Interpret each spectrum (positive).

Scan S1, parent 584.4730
57.034;7 <C3H5O+> / 57.070;73 <C4H9+> / 59.050;68 <C3H7O+> / 69.070;3 / 71.086;100 <C5H11+> / 89.060;16 <C4H9O2+> / 97.102;5 <C7H13+> / 113.133;4 <C8H17+> / 117.091;14 <C6H13O2+> / 133.086;3
Result: Likely formula C30H62O9 ([M+NH4]+, ion C30H66NO9+). Likely class: Organooxygen compounds. (p = 0.96).
Structure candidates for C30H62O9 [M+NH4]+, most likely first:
  CCCCCCCCOCC(C)OCC(C)OCC(C)OCC(C)OCC(C)OCC(C)OCCOCCO (in silico), p=15%
  not listed, p=85%

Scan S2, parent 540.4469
57.034;7 <C3H5O+> / 57.071;71 <C4H9+> / 59.050;77 <C3H7O+> / 71.086;100 <C5H11+> / 83.086;3 / 89.060;17 / 97.102;5 <C7H13+> / 113.132;5 <C8H17+> / 117.092;14 <C6H13O2+> / 133.086;10
Result: Likely formula C28H58O8 ([M+NH4]+, ion C28H62NO8+). Likely class: Organooxygen compounds. (p = 0.96).
Structure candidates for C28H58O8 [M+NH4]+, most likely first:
  CCCCCCCCCCCCCCOCCOCCOCCOCCOCCOCCOCCO, p=30%
  CCCCCCCCCCCCOCC(C)OCC(C)OCCOCCOCCOCCOCCO, p=17%
  not listed, p=53%

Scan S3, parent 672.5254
57.034;6 <C3H5O+> / 57.070;70 <C4H9+> / 59.050;60 <C3H7O+> / 69.070;4 <C5H9+> / 71.086;100 <C5H11+> / 89.061;14 <C4H9O2+> / 97.102;5 <C7H13+> / 113.133;5 <C8H17+> / 117.091;12 <C6H13O2+> / 133.086;5 <C6H13O3+>
Result: Likely formula C34H70O11 ([M+NH4]+, ion C34H74NO11+). Likely class: Organooxygen compounds. (p = 0.91).
Structure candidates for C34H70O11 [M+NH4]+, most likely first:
  CCCCCCCCOCC(C)OCC(C)OCC(C)OCC(C)OCC(C)OCC(C)OCCOCCOCCOCCO (in silico), p=13%
  not listed, p=87%

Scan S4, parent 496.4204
57.034;7 <C3H5O+> / 57.071;69 <C4H9+> / 59.050;82 <C3H7O+> / 71.086;100 <C5H11+> / 86.097;8 / 89.060;25 / 104.108;23 / 117.092;15 <C6H13O2+> / 133.086;10 / 184.073;29
Result: The ion is C26H58NO7+. Likely class: Organooxygen compounds. (p = 0.99).

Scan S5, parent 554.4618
57.034;7 <C3H5O+> / 57.071;64 <C4H9+> / 59.050;78 <C3H7O+> / 69.071;6 <C5H9+> / 71.086;100 <C5H11+> / 83.086;5 <C6H11+> / 89.060;4 / 97.101;4 <C7H13+> / 117.092;14 <C6H13O2+> / 299.062;8
Result: Likely formula C29H60O8 ([M+NH4]+, ion C29H64NO8+). Likely class: Organooxygen compounds. (p = 0.95).
Structure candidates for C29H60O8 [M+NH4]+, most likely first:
  CCCCCCCCOCC(C)OCC(C)OCC(C)OCC(C)OCC(C)OCC(C)OCC(C)O (in silico), p=14%
  CCCCC(CC)COCC(C)OCC(C)OCC(C)OCC(C)OCC(C)OCC(C)OCC(C)O (in silico), p=6%
  not listed, p=80%

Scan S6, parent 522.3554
57.071;12 <C4H9+> / 59.050;10 <C3H7O+> / 60.082;8 <C3H10N+> / 69.070;3 / 71.086;16 <C5H11+> / 86.097;27 <C5H12N+> / 104.108;53 <C5H14NO+> / 125.000;13 <C2H6O4P+> / 184.073;100 <C5H15NO4P+> / 185.077;3
Result: [M+H]+ of LPC 18:1, C26H52NO7P (rule-based lipid annotation).

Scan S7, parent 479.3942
57.034;6 <C3H5O+> / 57.070;75 <C4H9+> / 59.050;76 <C3H7O+> / 69.070;7 <C5H9+> / 71.086;100 <C5H11+> / 83.086;6 <C6H11+> / 86.097;6 / 89.061;11 / 104.107;9 / 117.092;9 <C6H13O2+>
Result: The ion is C26H55O7+. (p = 0.98).

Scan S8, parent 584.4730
57.034;6 <C3H5O+> / 57.070;73 <C4H9+> / 59.050;68 <C3H7O+> / 69.070;4 / 71.086;100 <C5H11+> / 89.061;15 <C4H9O2+> / 97.102;5 <C7H13+> / 113.133;5 <C8H17+> / 117.091;14 <C6H13O2+> / 133.086;4
Result: Likely formula C30H62O9 ([M+NH4]+, ion C30H66NO9+). Likely class: Organooxygen compounds. (p = 0.96).
Structure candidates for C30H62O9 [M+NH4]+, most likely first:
  CCCCCCCCOCC(C)OCC(C)OCC(C)OCC(C)OCC(C)OCC(C)OCCOCCO (in silico), p=15%
  not listed, p=85%

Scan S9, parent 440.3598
57.071;40 <C4H9+> / 71.086;38 <C5H11+> / 73.066;6 <C4H9O+> / 83.086;6 <C6H11+> / 85.102;34 <C6H13+> / 89.060;100 <C4H9O2+> / 104.108;6 / 133.086;30 <C6H13O3+> / 177.113;7 <C8H17O4+> / 385.230;7
Result: Likely formula C22H46O7 ([M+NH4]+, ion C22H50NO7+). (p = 0.94).
Structure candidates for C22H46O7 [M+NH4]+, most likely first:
  CCCCCCCCCCOCCOCCOCCOCCOCCOCCO, p=43%
  CC(C)CCCCCCCOCCOCCOCCOCCOCCOCCO, p=4%
  not listed, p=53%

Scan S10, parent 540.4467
57.034;7 <C3H5O+> / 57.070;71 <C4H9+> / 59.050;75 <C3H7O+> / 71.086;100 <C5H11+> / 83.086;4 / 89.061;12 / 97.102;5 <C7H13+> / 113.133;5 <C8H17+> / 117.091;15 <C6H13O2+> / 133.086;5
Result: Likely formula C28H58O8 ([M+NH4]+, ion C28H62NO8+). Likely class: Organooxygen compounds. (p = 0.96).
Structure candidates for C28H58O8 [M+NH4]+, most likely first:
  CCCCCCCCCCCCCCOCCOCCOCCOCCOCCOCCOCCO, p=30%
  CCCCCCCCCCCCOCC(C)OCC(C)OCCOCCOCCOCCOCCO, p=17%
  not listed, p=53%

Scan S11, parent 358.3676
57.070;8 <C4H9+> / 69.070;6 <C5H9+> / 70.065;7 / 71.086;5 <C5H11+> / 83.086;6 <C6H11+> / 88.076;15 / 106.086;10 / 312.271;7 / 340.360;8 <C22H46NO+ loss of H2O> / 358.368;100 <C22H48NO2+ precursor>
Result: The ion is C22H48NO2+. (p = 1.00).

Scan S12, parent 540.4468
57.034;6 <C3H5O+> / 57.070;71 <C4H9+> / 59.050;77 <C3H7O+> / 69.070;5 <C5H9+> / 71.086;100 <C5H11+> / 89.061;17 / 97.102;4 <C7H13+> / 113.133;5 <C8H17+> / 117.091;14 <C6H13O2+> / 133.086;7
Result: Likely formula C28H58O8 ([M+NH4]+, ion C28H62NO8+). Likely class: Organooxygen compounds. (p = 0.96).
Structure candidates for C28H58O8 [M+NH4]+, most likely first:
  CCCCCCCCCCCCCCOCCOCCOCCOCCOCCOCCOCCO, p=30%
  CCCCCCCCCCCCOCC(C)OCC(C)OCCOCCOCCOCCOCCO, p=17%
  not listed, p=53%

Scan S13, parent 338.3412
55.055;25 <C4H7+> / 57.071;39 <C4H9+> / 69.070;49 <C5H9+> / 71.086;25 <C5H11+> / 81.070;29 <C6H9+> / 83.086;42 <C6H11+> / 97.101;36 <C7H13+> / 114.092;52 <C6H12NO+> / 280.302;24 / 338.340;100 <C22H44NO+ precursor>
Result: FA 22:1 amide, C22H43NO, [M+H]+ (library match).

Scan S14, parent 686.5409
57.034;7 <C3H5O+> / 57.070;72 <C4H9+> / 59.050;64 <C3H7O+> / 69.070;4 / 71.086;100 <C5H11+> / 89.060;8 <C4H9O2+> / 97.102;4 <C7H13+> / 113.133;5 <C8H17+> / 117.091;10 <C6H13O2+> / 133.086;4
Result: Likely formula C35H72O11 ([M+NH4]+, ion C35H76NO11+). (p = 0.94).

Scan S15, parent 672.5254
57.034;6 <C3H5O+> / 57.070;76 <C4H9+> / 59.050;63 <C3H7O+> / 69.070;4 <C5H9+> / 71.086;100 <C5H11+> / 89.061;21 <C4H9O2+> / 97.102;4 <C7H13+> / 113.133;5 <C8H17+> / 117.091;13 <C6H13O2+> / 133.086;7 <C6H13O3+>
Result: Likely formula C34H70O11 ([M+NH4]+, ion C34H74NO11+). (p = 0.91).
Structure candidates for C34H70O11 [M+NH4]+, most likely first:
  CCCCCCCCOCC(C)OCC(C)OCC(C)OCC(C)OCC(C)OCC(C)OCCOCCOCCOCCO (in silico), p=13%
  not listed, p=87%

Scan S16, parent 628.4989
57.034;6 <C3H5O+> / 57.070;71 <C4H9+> / 59.050;62 <C3H7O+> / 69.070;5 <C5H9+> / 71.086;100 <C5H11+> / 89.061;16 <C4H9O2+> / 97.102;4 / 113.133;5 <C8H17+> / 117.091;13 <C6H13O2+> / 133.086;8 <C6H13O3+>
Result: Likely formula C32H66O10 ([M+NH4]+, ion C32H70NO10+). Likely class: Organooxygen compounds. (p = 0.92).
Structure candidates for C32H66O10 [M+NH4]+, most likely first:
  CCCCCCCCCCOCC(C)OCC(C)OCC(C)OCC(C)OCCOCCOCCOCCOCCO (in silico), p=17%
  not listed, p=83%

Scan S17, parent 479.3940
57.034;8 <C3H5O+> / 57.071;79 <C4H9+> / 59.050;82 <C3H7O+> / 69.070;7 <C5H9+> / 71.086;100 <C5H11+> / 83.086;4 <C6H11+> / 89.060;9 / 104.108;5 / 117.092;10 <C6H13O2+> / 242.287;4
Result: The ion is C26H55O7+. Likely class: Organooxygen compounds. (p = 0.98).

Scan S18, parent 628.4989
57.034;6 <C3H5O+> / 57.070;70 <C4H9+> / 59.050;64 <C3H7O+> / 69.070;3 / 71.086;100 <C5H11+> / 89.061;12 <C4H9O2+> / 97.102;4 <C7H13+> / 113.133;5 <C8H17+> / 117.091;15 <C6H13O2+> / 133.086;6 <C6H13O3+>
Result: Likely formula C32H66O10 ([M+NH4]+, ion C32H70NO10+). Likely class: Organooxygen compounds. (p = 0.91).
Structure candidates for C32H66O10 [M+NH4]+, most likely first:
  CCCCCCCCCCOCC(C)OCC(C)OCC(C)OCC(C)OCCOCCOCCOCCOCCO (in silico), p=17%
  not listed, p=83%

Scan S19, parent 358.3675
57.071;9 <C4H9+> / 69.071;7 <C5H9+> / 70.066;8 / 83.086;6 <C6H11+> / 87.027;6 / 88.077;14 / 106.087;11 / 312.271;6 / 340.360;9 / 358.369;100 <C22H48NO2+ precursor>
Result: The ion is C22H48NO2+. (p = 1.00).

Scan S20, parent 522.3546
57.070;11 <C4H9+> / 59.050;9 <C3H7O+> / 60.081;7 <C3H10N+> / 69.070;3 / 71.086;12 <C5H11+> / 86.097;29 <C5H12N+> / 104.108;56 <C5H14NO+> / 124.999;12 / 136.062;3 / 184.073;100 <C9H12O4+•>
Result: LPC 18:1, C26H52NO7P, [M+H]+; lysophosphatidylcholine by its class-specific fragments.

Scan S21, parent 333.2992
57.071;98 <C4H9+> / 59.050;100 <C3H7O+> / 69.070;17 <C5H9+> / 71.086;93 <C5H11+> / 81.070;22 <C6H9+> / 85.102;82 <C6H13+> / 91.055;14 / 95.086;22 <C7H11+> / 109.102;16 <C8H13+> / 119.086;16 <C9H11+>
Result: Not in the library, but it fragments like MG 18:0 offset by -26.0157 = -C2H2. That gives C19H40O4 ([M+H]+). Most simply C2H2 fewer, position undetermined. Treat the relationship as a lead only.

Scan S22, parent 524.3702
57.071;17 <C4H9+> / 59.050;15 <C3H7O+> / 60.082;5 <C3H10N+> / 71.086;21 <C5H11+> / 86.097;20 <C5H12N+> / 87.045;3 / 104.108;9 <C5H14NO+> / 124.999;10 <C2H6O4P+> / 184.073;100 <C5H15NO4P+> / 185.077;4
Result: [M+H]+ of LPC 18:0, C26H54NO7P (rule-based lipid annotation).

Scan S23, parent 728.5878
57.034;8 <C3H5O+> / 57.070;75 <C4H9+> / 59.050;79 <C3H7O+> / 69.070;6 <C5H9+> / 71.086;100 <C5H11+> / 83.086;5 <C6H11+> / 97.102;5 <C7H13+> / 113.133;5 <C8H17+> / 117.091;15 <C6H13O2+> / 344.262;11
Result: Likely formula C38H78O11 ([M+NH4]+, ion C38H82NO11+). Likely class: Organooxygen compounds. (p = 0.93).
Structure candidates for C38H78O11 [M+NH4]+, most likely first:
  CCCCCCCCOC(C)COC(C)COC(C)COC(C)COC(C)COC(C)COC(C)COC(C)COC(C)COC(C)CO, p=14%
  CCCCCCCCOCC(C)OCC(C)OCC(C)OCC(C)OCC(C)OCC(C)OCC(C)OCC(C)OCC(C)OCC(C)O (in silico), p=9%
  not listed, p=77%

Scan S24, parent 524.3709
57.071;9 <C4H9+> / 59.050;9 <C3H7O+> / 60.082;5 <C3H10N+> / 71.086;11 <C5H11+> / 86.097;19 <C5H12N+> / 104.108;9 <C5H14NO+> / 124.999;9 <C2H6O4P+> / 184.073;100 <C5H15NO4P+> / 185.077;4
Result: Fragments are those of a lysophosphatidylcholine. Mass fits LPC 18:0, C26H54NO7P, as [M+H]+.

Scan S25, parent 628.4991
57.034;6 <C3H5O+> / 57.070;74 <C4H9+> / 59.050;70 <C3H7O+> / 69.070;5 <C5H9+> / 71.086;100 <C5H11+> / 89.061;17 <C4H9O2+> / 97.102;5 <C7H13+> / 113.133;5 <C8H17+> / 117.091;13 <C6H13O2+> / 133.086;6 <C6H13O3+>
Result: Likely formula C32H66O10 ([M+NH4]+, ion C32H70NO10+). Likely class: Organooxygen compounds. (p = 0.91).
Structure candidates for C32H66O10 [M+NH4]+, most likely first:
  CCCCCCCCCCOCC(C)OCC(C)OCC(C)OCC(C)OCCOCCOCCOCCOCCO (in silico), p=17%
  not listed, p=83%

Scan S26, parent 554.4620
57.034;8 <C3H5O+> / 57.070;72 <C4H9+> / 59.050;87 <C3H7O+> / 69.070;5 <C5H9+> / 71.086;100 <C5H11+> / 72.089;3 / 83.086;3 / 97.102;4 <C7H13+> / 113.133;5 <C8H17+> / 117.091;18 <C6H13O2+>
Result: Likely formula C29H60O8 ([M+NH4]+, ion C29H64NO8+). Likely class: Organooxygen compounds. (p = 0.97).
Structure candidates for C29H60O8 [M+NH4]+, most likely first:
  CCCCCCCCOCC(C)OCC(C)OCC(C)OCC(C)OCC(C)OCC(C)OCC(C)O (in silico), p=14%
  CCCCC(CC)COCC(C)OCC(C)OCC(C)OCC(C)OCC(C)OCC(C)OCC(C)O (in silico), p=6%
  not listed, p=80%

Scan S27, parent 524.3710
57.070;10 <C4H9+> / 59.050;10 <C3H7O+> / 60.081;5 <C3H10N+> / 71.086;13 <C5H11+> / 86.097;20 <C5H12N+> / 104.108;8 <C5H14NO+> / 124.999;10 <C2H6O4P+> / 184.073;100 <C5H15NO4P+> / 185.077;3
Result: [M+H]+ of LPC 18:0, C26H54NO7P (rule-based lipid annotation).

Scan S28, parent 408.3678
57.070;72 <C4H9+> / 59.050;57 <C3H7O+> / 69.070;12 <C5H9+> / 71.086;71 <C5H11+> / 74.097;24 / 85.101;62 <C6H13+> / 89.061;100 / 117.091;11 <C6H13O2+> / 133.086;38 / 195.123;23 <C8H19O5+>
Result: The ion is C22H50NO5+. Likely class: Organooxygen compounds. (p = 0.94).

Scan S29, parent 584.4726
55.055;3 / 57.034;7 <C3H5O+> / 57.070;75 <C4H9+> / 59.050;72 <C3H7O+> / 69.070;5 <C5H9+> / 71.086;100 <C5H11+> / 89.061;11 <C4H9O2+> / 97.102;4 <C7H13+> / 113.133;5 <C8H17+> / 117.091;13 <C6H13O2+>
Result: Likely formula C30H62O9 ([M+NH4]+, ion C30H66NO9+). (p = 0.96).
Structure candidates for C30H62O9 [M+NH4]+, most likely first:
  CCCCCCCCOCC(C)OCC(C)OCC(C)OCC(C)OCC(C)OCC(C)OCCOCCO (in silico), p=15%
  not listed, p=85%

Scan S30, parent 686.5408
57.034;6 <C3H5O+> / 57.070;71 <C4H9+> / 59.050;64 <C3H7O+> / 69.070;4 <C5H9+> / 71.086;100 <C5H11+> / 89.060;6 <C4H9O2+> / 97.102;4 / 113.132;4 <C8H17+> / 117.092;12 <C6H13O2+> / 133.086;4
Result: Likely formula C35H72O11 ([M+NH4]+, ion C35H76NO11+). (p = 0.94).

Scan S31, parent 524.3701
57.071;17 <C4H9+> / 59.050;16 <C3H7O+> / 60.082;4 <C3H10N+> / 71.086;22 <C5H11+> / 86.097;19 <C5H12N+> / 104.108;9 <C5H14NO+> / 117.092;2 / 124.999;9 <C2H6O4P+> / 184.073;100 <C5H15NO4P+> / 185.077;3
Result: Lipid: LPC 18:0 (C26H54NO7P, [M+H]+).

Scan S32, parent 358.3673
57.071;8 <C4H9+> / 69.070;5 <C5H9+> / 70.066;8 / 71.086;5 <C5H11+> / 83.086;4 <C6H11+> / 88.076;16 / 106.087;11 / 312.271;5 / 340.360;9 <C22H46NO+ loss of H2O> / 358.369;100 <C22H48NO2+ precursor>
Result: The ion is C22H48NO2+. (p = 1.00).

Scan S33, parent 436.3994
57.070;78 <C4H9+> / 59.050;46 <C3H7O+> / 69.070;19 <C5H9+> / 71.086;71 <C5H11+> / 85.065;56 <C5H9O+> / 85.101;58 <C6H13+> / 87.045;28 <C4H7O2+> / 89.061;100 / 95.086;21 <C7H11+> / 133.086;27
Result: Likely formula C24H50O5 ([M+NH4]+, ion C24H54NO5+). (p = 0.94).
Structure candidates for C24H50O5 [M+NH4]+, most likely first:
  2-[2-[2-(2-hexadecoxyethoxy)ethoxy]ethoxy]ethanol, CCCCCCCCCCCCCCCCOCCOCCOCCOCCO, p=30%
  not listed, p=70%

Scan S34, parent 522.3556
57.070;10 <C4H9+> / 59.050;9 <C3H7O+> / 60.081;7 <C3H10N+> / 71.086;12 <C5H11+> / 86.097;28 <C5H12N+> / 104.108;54 <C5H14NO+> / 124.999;11 <C2H6O4P+> / 184.073;100 <C5H15NO4P+> / 185.078;3 / 283.262;3
Result: [M+H]+ of LPC 18:1, C26H52NO7P (rule-based lipid annotation).

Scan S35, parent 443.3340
57.071;2 <C4H9+> / 69.070;1 <C5H9+> / 71.086;1 <C5H11+> / 83.086;1 <C6H11+> / 85.029;2 <C4H5O2+> / 95.086;1 <C7H11+> / 109.102;1 <C8H13+> / 331.146;2 / 387.208;2 / 443.336;100 <C23H48NaO6+ precursor>
Result: Likely formula C23H48O6 ([M+Na]+, ion C23H48NaO6+). Likely class: Organooxygen compounds. This ion alone may not settle the call. (p = 0.92).

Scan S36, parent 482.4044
57.071;83 <C4H9+> / 59.050;54 <C3H7O+> / 62.060;19 / 71.086;100 <C5H11+> / 85.102;19 <C6H13+> / 89.060;14 / 95.086;13 <C7H11+> / 104.108;55 / 310.309;14 / 341.307;78
Result: The ion is C25H56NO7+. (p = 0.94).

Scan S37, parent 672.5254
57.034;6 <C3H5O+> / 57.070;72 <C4H9+> / 59.050;62 <C3H7O+> / 69.070;4 / 71.086;100 <C5H11+> / 89.061;20 <C4H9O2+> / 97.102;5 <C7H13+> / 113.133;5 <C8H17+> / 117.091;14 <C6H13O2+> / 133.086;7 <C6H13O3+>
Result: Likely formula C34H70O11 ([M+NH4]+, ion C34H74NO11+). Likely class: Organooxygen compounds. (p = 0.91).
Structure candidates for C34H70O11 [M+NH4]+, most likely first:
  CCCCCCCCOCC(C)OCC(C)OCC(C)OCC(C)OCC(C)OCC(C)OCCOCCOCCOCCO (in silico), p=13%
  not listed, p=87%

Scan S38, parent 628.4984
57.034;7 <C3H5O+> / 57.070;79 <C4H9+> / 59.050;65 <C3H7O+> / 69.070;13 <C5H9+> / 71.086;100 <C5H11+> / 89.061;25 <C4H9O2+> / 113.133;5 <C8H17+> / 117.091;14 <C6H13O2+> / 133.086;11 <C6H13O3+> / 141.090;6
Result: Likely formula C32H66O10 ([M+NH4]+, ion C32H70NO10+). Likely class: Organooxygen compounds. (p = 0.91).
Structure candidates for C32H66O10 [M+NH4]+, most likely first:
  CCCCCCCCCCOCC(C)OCC(C)OCC(C)OCC(C)OCCOCCOCCOCCOCCO (in silico), p=17%
  not listed, p=83%

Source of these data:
Species named by the depositors: Rattus norvegicus
Mass spectrometer: Thermo Q Exactive HF-X Orbitrap
Sample: method: positive ion mode, reversed phase HSS T3; material: Rat H9C2 cell line; chromatography: Reversed phase; ACQUITY UPLC HSS T3 (100 x 2.1mm,1.8um)
Title: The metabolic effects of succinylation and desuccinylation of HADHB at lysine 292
